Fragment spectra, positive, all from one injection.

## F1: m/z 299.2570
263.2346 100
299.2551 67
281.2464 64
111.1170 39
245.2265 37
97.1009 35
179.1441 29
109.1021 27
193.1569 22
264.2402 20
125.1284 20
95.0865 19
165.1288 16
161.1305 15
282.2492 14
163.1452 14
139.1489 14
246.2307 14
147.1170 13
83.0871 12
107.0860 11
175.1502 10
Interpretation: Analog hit: FA 18:2 | [M+H]+ | delta +18.0106 | +H2O. That gives C18H35O3+. Treat the relationship as a lead only. RT = 6.8 min.
Fragment ions: 83.0871 C6H11+ | 95.0865 C7H11+ | 97.1009 C7H13+ | 107.0860 C8H11+ | 109.1021 C8H13+ | 111.1170 C8H15+ | 139.1489 C10H19+ | 147.1170 C11H15+ | 245.2265 C18H29+ | 263.2346 C18H31O+ | 281.2464 C18H33O2+ | 299.2551 C18H35O3+ (precursor)

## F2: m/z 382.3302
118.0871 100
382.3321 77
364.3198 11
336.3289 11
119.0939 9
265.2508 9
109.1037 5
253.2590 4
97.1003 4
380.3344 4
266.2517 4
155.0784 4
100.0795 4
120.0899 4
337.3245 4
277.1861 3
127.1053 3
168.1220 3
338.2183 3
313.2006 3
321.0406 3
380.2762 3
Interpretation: Ion C23H44NO3+, likely [M+H]+ of C23H43NO3; structure open. Likely class: Carboxylic acids and derivatives. RT = 7.5 min.
Fragment ions: 97.1003 C7H13+ | 118.0871 C5H12NO2+ | 265.2508 C18H33O+ | 336.3289 C22H42NO+ | 364.3198 C23H42NO2+ | 382.3321 C23H44NO3+ (precursor)

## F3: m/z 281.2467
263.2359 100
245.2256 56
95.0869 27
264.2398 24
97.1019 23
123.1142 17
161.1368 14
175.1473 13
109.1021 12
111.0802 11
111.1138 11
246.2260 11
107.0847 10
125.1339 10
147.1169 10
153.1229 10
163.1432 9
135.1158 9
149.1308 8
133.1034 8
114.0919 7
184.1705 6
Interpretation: Composition C18H33O2+; not identified further. Likely class: Fatty Acyls. RT = 6.8 min.
Fragment ions: 95.0869 C7H11+ | 97.1019 C7H13+ | 107.0847 C8H11+ | 109.1021 C8H13+ | 111.0802 C7H11O+ | 125.1339 C9H17+ | 135.1158 C10H15+ | 147.1169 C11H15+ | 149.1308 C11H17+ | 245.2256 C18H29+ | 263.2359 C18H31O+

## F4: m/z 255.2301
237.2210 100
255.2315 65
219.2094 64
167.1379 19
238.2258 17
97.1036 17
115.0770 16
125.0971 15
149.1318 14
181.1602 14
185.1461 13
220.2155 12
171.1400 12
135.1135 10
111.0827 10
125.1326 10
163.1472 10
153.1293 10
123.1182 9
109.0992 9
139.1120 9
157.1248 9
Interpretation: Composition C16H31O2+; not identified further. RT = 7.2 min.
Fragment ions: 115.0770 C6H11O2+ | 123.1182 C9H15+ | 125.0971 C8H13O+ | 125.1326 C9H17+ | 139.1120 C9H15O+ | 153.1293 C10H17O+ | 181.1602 C12H21O+ | 219.2094 C16H27+ | 237.2210 C16H29O+ | 255.2315 C16H31O2+ (precursor)

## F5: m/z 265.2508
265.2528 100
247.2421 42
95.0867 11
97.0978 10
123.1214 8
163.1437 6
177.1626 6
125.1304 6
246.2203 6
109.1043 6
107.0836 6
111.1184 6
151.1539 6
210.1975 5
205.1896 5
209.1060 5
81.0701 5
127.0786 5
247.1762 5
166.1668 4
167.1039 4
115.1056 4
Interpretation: Composition C18H33O+; not identified further. May be an in-source fragment. RT = 7.7 min.
Fragment ions: 81.0701 C6H9+ | 95.0867 C7H11+ | 111.1184 C8H15+ | 177.1626 C13H21+ | 247.2421 C18H31+ | 265.2528 C18H33O+ (precursor)

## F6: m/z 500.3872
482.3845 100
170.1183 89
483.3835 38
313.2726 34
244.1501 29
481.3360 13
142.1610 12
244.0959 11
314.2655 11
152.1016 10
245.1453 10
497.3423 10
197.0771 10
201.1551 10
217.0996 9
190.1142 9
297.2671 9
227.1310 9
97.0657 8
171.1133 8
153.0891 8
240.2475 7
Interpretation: Not annotated. RT = 7.5 min

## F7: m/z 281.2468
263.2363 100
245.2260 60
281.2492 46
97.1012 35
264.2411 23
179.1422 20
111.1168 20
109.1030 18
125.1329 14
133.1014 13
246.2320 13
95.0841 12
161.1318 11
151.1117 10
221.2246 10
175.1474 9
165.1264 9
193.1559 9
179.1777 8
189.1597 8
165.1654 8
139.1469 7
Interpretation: Composition C18H33O2+; not identified further. Likely class: Fatty Acyls. RT = 6.8 min.
Fragment ions: 95.0841 C7H11+ | 97.1012 C7H13+ | 109.1030 C8H13+ | 111.1168 C8H15+ | 125.1329 C9H17+ | 133.1014 C10H13+ | 139.1469 C10H19+ | 151.1117 C10H15O+ | 165.1264 C11H17O+ | 165.1654 C12H21+ | 179.1422 C12H19O+ | 179.1777 C13H23+ | 221.2246 C16H29+ | 245.2260 C18H29+ | 263.2363 C18H31O+ | 281.2492 C18H33O2+ (precursor)

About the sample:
Organism or sample type: Homo sapiens
MS platform: maXis
Study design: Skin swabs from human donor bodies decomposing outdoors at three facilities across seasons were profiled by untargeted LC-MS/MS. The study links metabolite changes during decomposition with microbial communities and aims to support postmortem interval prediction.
Treatment: decomposition of donor body outdoors
Material: skin swab
Extract: 80% methanol
Clinical group: deceased
Method: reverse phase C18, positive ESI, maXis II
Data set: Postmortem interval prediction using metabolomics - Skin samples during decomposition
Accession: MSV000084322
